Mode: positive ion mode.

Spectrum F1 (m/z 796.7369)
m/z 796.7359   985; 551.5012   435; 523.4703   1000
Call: triacylglycerol; TG 46:0; C49H94O6; [M+NH4]+. Retention 10.3 min.
Annotated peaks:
  523.4703 C33H63O4+
  551.5012 C35H67O4+
  796.7359 C49H98NO6+ (precursor)

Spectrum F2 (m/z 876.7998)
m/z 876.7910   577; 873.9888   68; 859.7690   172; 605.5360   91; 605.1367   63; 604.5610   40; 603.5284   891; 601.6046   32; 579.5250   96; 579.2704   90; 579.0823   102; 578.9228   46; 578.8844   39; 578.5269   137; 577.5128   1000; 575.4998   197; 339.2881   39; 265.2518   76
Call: Lipid: TG 52:2 (C55H102O6, [M+NH4]+). Retention 10.7 min.
Annotated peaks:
  265.2518 C18H33O+
  575.4998 C37H67O4+
  859.7690 C55H103O6+ (loss of NH3)
  876.7910 C55H106NO6+ (precursor)

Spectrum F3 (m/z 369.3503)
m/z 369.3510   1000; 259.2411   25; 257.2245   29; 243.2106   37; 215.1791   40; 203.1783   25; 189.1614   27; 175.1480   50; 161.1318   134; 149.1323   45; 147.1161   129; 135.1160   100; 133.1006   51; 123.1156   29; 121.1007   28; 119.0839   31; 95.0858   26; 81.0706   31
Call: The ion is C27H45+. Class: Steroids and steroid derivatives. Retention 10.6 min.
Annotated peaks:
  81.0706 C6H9+
  95.0858 C7H11+
  121.1007 C9H13+
  133.1006 C10H13+
  135.1160 C10H15+
  147.1161 C11H15+
  149.1323 C11H17+
  161.1318 C12H17+
  175.1480 C13H19+
  203.1783 C15H23+
  215.1791 C16H23+
  243.2106 C18H27+
  257.2245 C19H29+
  259.2411 C19H31+
  369.3510 C27H45+ (precursor)

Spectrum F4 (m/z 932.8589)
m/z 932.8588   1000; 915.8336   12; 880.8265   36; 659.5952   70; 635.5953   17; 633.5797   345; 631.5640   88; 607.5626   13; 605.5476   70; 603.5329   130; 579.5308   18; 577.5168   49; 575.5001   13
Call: triacylglycerol; TG 56:2; C59H110O6; [M+NH4]+. Retention 11.1 min.
Annotated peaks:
  577.5168 C37H69O4+
  579.5308 C37H71O4+
  603.5329 C39H71O4+
  605.5476 C39H73O4+
  631.5640 C41H75O4+
  633.5797 C41H77O4+
  635.5953 C41H79O4+
  659.5952 C43H79O4+
  880.8265 C55H110NO6+ (loss of C4H4)
  932.8588 C59H114NO6+ (precursor)

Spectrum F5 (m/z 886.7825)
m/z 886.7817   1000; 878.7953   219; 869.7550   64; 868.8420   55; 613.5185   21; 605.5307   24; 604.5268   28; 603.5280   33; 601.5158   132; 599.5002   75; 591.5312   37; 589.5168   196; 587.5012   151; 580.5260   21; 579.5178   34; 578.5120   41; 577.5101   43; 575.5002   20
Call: [M+NH4]+ of TG 53:4, C56H100O6 (rule-based lipid annotation). Retention 10.4 min.
Annotated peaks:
  575.5002 C37H67O4+
  578.5120 C36H68NO4+
  580.5260 C36H70NO4+
  587.5012 C38H67O4+
  589.5168 C38H69O4+
  591.5312 C38H71O4+
  599.5002 C39H67O4+
  601.5158 C39H69O4+
  604.5268 C38H70NO4+
  613.5185 C40H69O4+
  869.7550 C56H101O6+ (loss of NH3)
  886.7817 C56H104NO6+ (precursor)

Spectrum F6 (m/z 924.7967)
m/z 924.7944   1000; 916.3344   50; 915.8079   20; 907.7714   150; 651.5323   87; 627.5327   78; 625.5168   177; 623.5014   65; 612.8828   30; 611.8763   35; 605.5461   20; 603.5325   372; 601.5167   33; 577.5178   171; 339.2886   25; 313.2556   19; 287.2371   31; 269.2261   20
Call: triacylglycerol; TG 56:6; C59H102O6; [M+NH4]+. Retention 10.5 min.
Annotated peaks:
  269.2261 C20H29+
  287.2371 C20H31O+
  339.2886 C21H39O3+
  577.5178 C37H69O4+
  601.5167 C39H69O4+
  603.5325 C39H71O4+
  605.5461 C39H73O4+
  623.5014 C41H67O4+
  625.5168 C41H69O4+
  627.5327 C41H71O4+
  651.5323 C43H71O4+
  907.7714 C59H103O6+ (loss of NH3)
  924.7944 C59H106NO6+ (precursor)

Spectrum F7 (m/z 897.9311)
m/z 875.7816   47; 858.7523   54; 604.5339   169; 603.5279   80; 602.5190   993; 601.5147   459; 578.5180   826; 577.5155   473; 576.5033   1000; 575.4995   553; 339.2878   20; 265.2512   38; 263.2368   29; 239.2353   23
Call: Unassigned. Retention 10.5 min.

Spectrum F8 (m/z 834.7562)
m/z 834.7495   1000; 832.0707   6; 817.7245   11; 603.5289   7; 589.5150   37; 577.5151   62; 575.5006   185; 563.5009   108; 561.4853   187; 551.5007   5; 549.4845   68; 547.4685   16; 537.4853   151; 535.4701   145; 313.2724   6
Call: Level 3: TG 49:2 | C52H96O6 | [M+NH4]+. Retention 10.3 min.
Annotated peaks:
  535.4701 C34H63O4+
  537.4853 C34H65O4+
  547.4685 C35H63O4+
  549.4845 C35H65O4+
  561.4853 C36H65O4+
  563.5009 C36H67O4+
  575.5006 C37H67O4+
  577.5151 C37H69O4+
  589.5150 C38H69O4+
  817.7245 C52H97O6+ (loss of NH3)
  834.7495 C52H100NO6+ (precursor)

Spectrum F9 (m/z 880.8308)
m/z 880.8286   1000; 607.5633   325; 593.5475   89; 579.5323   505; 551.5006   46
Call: Lipid: TG 52:0 (C55H106O6, [M+NH4]+). Only the total of carbons and double bonds is known. Retention 11.1 min.
Annotated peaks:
  551.5006 C35H67O4+
  579.5323 C37H71O4+
  593.5475 C38H73O4+
  607.5633 C39H75O4+
  880.8286 C55H110NO6+ (precursor)

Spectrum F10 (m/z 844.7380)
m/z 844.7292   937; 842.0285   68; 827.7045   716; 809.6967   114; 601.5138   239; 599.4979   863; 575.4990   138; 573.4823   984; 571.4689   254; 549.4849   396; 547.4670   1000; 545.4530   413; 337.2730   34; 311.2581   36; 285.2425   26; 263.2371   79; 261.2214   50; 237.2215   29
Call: Lipid: TG 50:4 (C53H94O6, [M+NH4]+). Retention 10.0 min.
Annotated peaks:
  261.2214 C18H29O+
  263.2371 C18H31O+
  545.4530 C35H61O4+
  549.4849 C35H65O4+
  571.4689 C37H63O4+
  809.6967 C53H93O5+ (loss of H2O + NH3)
  844.7292 C53H98NO6+ (precursor)

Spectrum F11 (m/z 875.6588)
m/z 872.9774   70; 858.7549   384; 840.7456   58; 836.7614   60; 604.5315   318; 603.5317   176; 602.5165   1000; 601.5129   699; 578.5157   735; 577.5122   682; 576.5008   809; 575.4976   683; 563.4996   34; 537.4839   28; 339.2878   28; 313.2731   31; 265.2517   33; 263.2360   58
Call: No confident match or formula. Retention 10.5 min.

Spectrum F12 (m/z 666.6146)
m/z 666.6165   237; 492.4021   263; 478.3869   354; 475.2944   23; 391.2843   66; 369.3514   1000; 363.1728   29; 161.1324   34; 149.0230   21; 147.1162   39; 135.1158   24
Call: Lipid: CE 18:2 (C45H76O2, [M+NH4]+). Retention 11.1 min.
Annotated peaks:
  369.3514 C27H45+
  666.6165 C45H80NO2+ (precursor)

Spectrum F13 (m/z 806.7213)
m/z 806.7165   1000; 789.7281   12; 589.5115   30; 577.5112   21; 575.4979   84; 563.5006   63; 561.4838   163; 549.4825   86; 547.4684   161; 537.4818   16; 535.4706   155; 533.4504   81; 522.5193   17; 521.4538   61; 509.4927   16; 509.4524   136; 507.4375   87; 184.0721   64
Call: [M+NH4]+ of TG 47:2, C50H92O6 (rule-based lipid annotation). Only the total of carbons and double bonds is known. Retention 10.1 min.
Annotated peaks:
  507.4375 C32H59O4+
  509.4927 C33H65O3+
  521.4538 C33H61O4+
  535.4706 C34H63O4+
  547.4684 C35H63O4+
  561.4838 C36H65O4+
  563.5006 C36H67O4+
  806.7165 C50H96NO6+ (precursor)

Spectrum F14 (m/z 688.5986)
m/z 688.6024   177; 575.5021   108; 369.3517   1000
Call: Lipid: CE 20:5 (C47H74O2, [M+NH4]+). Retention 10.4 min.
Annotated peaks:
  369.3517 C27H45+
  575.5021 C40H65NO+•
  688.6024 C47H78NO2+ (precursor)

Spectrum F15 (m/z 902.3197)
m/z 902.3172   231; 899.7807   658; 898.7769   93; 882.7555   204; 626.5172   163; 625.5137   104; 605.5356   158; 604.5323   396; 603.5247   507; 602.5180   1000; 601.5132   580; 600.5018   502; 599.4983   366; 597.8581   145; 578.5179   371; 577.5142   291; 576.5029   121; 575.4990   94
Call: No confident match or formula. Retention 10.4 min.

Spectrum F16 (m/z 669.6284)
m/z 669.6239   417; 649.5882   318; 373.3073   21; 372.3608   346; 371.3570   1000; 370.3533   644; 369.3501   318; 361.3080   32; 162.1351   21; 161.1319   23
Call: Unassigned. Retention 10.8 min.

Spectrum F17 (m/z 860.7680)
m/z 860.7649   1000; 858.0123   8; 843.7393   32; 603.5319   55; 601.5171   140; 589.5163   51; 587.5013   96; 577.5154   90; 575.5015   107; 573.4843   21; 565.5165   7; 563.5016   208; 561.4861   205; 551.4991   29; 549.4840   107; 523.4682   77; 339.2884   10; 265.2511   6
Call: triacylglycerol; TG 51:3; C54H98O6; [M+NH4]+. Only the total of carbons and double bonds is known. Retention 10.4 min.
Annotated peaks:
  339.2884 C21H39O3+
  523.4682 C33H63O4+
  549.4840 C35H65O4+
  561.4861 C36H65O4+
  563.5016 C36H67O4+
  573.4843 C37H65O4+
  575.5015 C37H67O4+
  577.5154 C37H69O4+
  587.5013 C38H67O4+
  589.5163 C38H69O4+
  601.5171 C39H69O4+
  603.5319 C39H71O4+
  843.7393 C54H99O6+ (loss of NH3)
  860.7649 C54H102NO6+ (precursor)

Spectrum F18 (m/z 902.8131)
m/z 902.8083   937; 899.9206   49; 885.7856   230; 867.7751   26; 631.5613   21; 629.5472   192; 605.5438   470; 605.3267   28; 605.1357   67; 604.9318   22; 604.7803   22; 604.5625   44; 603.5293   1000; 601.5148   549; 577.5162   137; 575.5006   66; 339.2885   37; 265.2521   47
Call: [M+NH4]+ of TG 54:3, C57H104O6 (rule-based lipid annotation). Retention 10.7 min.
Annotated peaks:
  265.2521 C18H33O+
  575.5006 C37H67O4+
  577.5162 C37H69O4+
  601.5148 C39H69O4+
  604.5625 C39H74NO3+
  629.5472 C41H73O4+
  885.7856 C57H105O6+ (loss of NH3)
  902.8083 C57H108NO6+ (precursor)

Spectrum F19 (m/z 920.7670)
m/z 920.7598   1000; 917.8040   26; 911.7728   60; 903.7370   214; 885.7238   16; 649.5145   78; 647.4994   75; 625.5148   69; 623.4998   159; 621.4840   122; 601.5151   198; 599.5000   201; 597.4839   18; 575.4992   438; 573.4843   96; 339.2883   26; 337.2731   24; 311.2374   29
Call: Level 3: TG 56:8 | C59H98O6 | [M+NH4]+. Retention 10.1 min.
Annotated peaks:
  311.2374 C22H31O+
  337.2731 C21H37O3+
  339.2883 C21H39O3+
  573.4843 C37H65O4+
  575.4992 C37H67O4+
  597.4839 C39H65O4+
  599.5000 C39H67O4+
  601.5151 C39H69O4+
  621.4840 C41H65O4+
  623.4998 C41H67O4+
  625.5148 C41H69O4+
  647.4994 C43H67O4+
  649.5145 C43H69O4+
  903.7370 C59H99O6+ (loss of NH3)
  920.7598 C59H102NO6+ (precursor)

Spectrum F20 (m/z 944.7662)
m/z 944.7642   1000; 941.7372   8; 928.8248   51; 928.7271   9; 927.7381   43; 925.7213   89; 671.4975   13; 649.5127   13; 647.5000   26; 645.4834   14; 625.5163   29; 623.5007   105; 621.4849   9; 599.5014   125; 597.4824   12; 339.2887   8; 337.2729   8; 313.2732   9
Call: [M+NH4]+ of TG 58:10, C61H98O6 (rule-based lipid annotation). Retention 10.0 min.
Annotated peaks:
  313.2732 C19H37O3+
  337.2729 C21H37O3+
  339.2887 C21H39O3+
  599.5014 C39H67O4+
  621.4849 C41H65O4+
  623.5007 C41H67O4+
  625.5163 C41H69O4+
  645.4834 C43H65O4+
  647.5000 C43H67O4+
  927.7381 C61H99O6+ (loss of NH3)
  944.7642 C61H102NO6+ (precursor)

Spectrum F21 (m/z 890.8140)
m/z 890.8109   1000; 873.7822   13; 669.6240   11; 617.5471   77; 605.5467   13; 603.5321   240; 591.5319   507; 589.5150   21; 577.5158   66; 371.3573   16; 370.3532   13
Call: Level 3: TG 53:2 | C56H104O6 | [M+NH4]+. Retention 10.8 min.
Annotated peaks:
  577.5158 C37H69O4+
  589.5150 C38H69O4+
  591.5319 C38H71O4+
  603.5321 C39H71O4+
  617.5471 C40H73O4+
  890.8109 C56H108NO6+ (precursor)

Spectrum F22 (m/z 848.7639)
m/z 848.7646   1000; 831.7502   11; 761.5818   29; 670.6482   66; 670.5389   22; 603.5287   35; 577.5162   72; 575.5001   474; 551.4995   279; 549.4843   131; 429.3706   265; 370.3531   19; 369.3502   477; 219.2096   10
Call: [M+NH4]+ of TG 50:2, C53H98O6 (rule-based lipid annotation). Only the total of carbons and double bonds is known. Retention 11.4 min.
Annotated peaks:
  369.3502 C27H45+
  429.3706 C29H49O2+
  549.4843 C35H65O4+
  551.4995 C35H67O4+
  575.5001 C37H67O4+
  577.5162 C37H69O4+
  670.6482 C45H84NO2+
  848.7646 C53H102NO6+ (precursor)

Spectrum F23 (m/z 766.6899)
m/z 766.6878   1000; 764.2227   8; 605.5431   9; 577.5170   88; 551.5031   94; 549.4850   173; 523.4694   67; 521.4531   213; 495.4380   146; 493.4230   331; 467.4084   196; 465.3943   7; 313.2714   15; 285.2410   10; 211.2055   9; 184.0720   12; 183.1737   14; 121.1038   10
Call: triacylglycerol; TG 44:1; C47H88O6; [M+NH4]+. Retention 9.9 min.
Annotated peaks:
  183.1737 C12H23O+
  313.2714 C19H37O3+
  467.4084 C29H55O4+
  493.4230 C31H57O4+
  495.4380 C31H59O4+
  521.4531 C33H61O4+
  523.4694 C33H63O4+
  549.4850 C35H65O4+
  551.5031 C35H67O4+
  577.5170 C37H69O4+
  766.6878 C47H92NO6+ (precursor)

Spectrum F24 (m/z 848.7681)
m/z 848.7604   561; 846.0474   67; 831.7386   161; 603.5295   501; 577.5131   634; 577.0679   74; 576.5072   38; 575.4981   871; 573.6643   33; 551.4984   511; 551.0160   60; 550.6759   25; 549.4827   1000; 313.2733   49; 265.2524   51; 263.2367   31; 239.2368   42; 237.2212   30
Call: Lipid: TG 50:2 (C53H98O6, [M+NH4]+). Retention 10.4 min.
Annotated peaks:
  239.2368 C16H31O+
  265.2524 C18H33O+
  313.2733 C19H37O3+
  831.7386 C53H99O6+ (loss of NH3)
  848.7604 C53H102NO6+ (precursor)

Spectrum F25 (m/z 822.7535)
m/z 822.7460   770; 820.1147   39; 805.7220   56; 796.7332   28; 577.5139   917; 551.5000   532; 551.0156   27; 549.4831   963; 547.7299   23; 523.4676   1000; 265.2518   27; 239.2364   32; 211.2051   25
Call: Lipid: TG 48:1 (C51H96O6, [M+NH4]+). Retention 10.4 min.
Annotated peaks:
  551.5000 C35H67O4+
  805.7220 C51H97O6+ (loss of NH3)
  822.7460 C51H100NO6+ (precursor)

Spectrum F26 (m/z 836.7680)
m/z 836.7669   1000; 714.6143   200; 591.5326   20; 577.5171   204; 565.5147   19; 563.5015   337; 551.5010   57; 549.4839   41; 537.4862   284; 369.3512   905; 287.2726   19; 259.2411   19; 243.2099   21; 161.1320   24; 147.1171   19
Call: Lipid: TG 49:1 (C52H98O6, [M+NH4]+). Retention 10.5 min.
Annotated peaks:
  369.3512 C27H45+
  537.4862 C34H65O4+
  549.4839 C35H65O4+
  551.5010 C35H67O4+
  563.5015 C36H67O4+
  577.5171 C37H69O4+
  836.7669 C52H102NO6+ (precursor)

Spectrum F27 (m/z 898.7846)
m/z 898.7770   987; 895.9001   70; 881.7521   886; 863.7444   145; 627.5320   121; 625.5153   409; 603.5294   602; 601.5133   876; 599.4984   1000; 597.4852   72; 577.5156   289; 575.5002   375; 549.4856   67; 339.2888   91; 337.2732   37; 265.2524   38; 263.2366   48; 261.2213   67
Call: Lipid: TG 54:5 (C57H100O6, [M+NH4]+). Retention 10.3 min.
Annotated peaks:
  261.2213 C18H29O+
  263.2366 C18H31O+
  339.2888 C21H39O3+
  549.4856 C35H65O4+
  575.5002 C37H67O4+
  577.5156 C37H69O4+
  597.4852 C39H65O4+
  625.5153 C41H69O4+
  627.5320 C41H71O4+
  863.7444 C57H99O5+ (loss of H2O + NH3)
  898.7770 C57H104NO6+ (precursor)

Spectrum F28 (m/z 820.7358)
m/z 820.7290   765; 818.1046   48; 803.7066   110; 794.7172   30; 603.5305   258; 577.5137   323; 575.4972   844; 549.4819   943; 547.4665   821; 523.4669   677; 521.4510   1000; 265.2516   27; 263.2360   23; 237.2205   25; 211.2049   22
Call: triacylglycerol; TG 48:2; C51H94O6; [M+NH4]+. Retention 10.1 min.
Annotated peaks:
  603.5305 C39H71O4+
  803.7066 C51H95O6+ (loss of NH3)
  820.7290 C51H98NO6+ (precursor)

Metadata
Organism or sample type: Homo sapiens
Run details: material: plasma
Dataset: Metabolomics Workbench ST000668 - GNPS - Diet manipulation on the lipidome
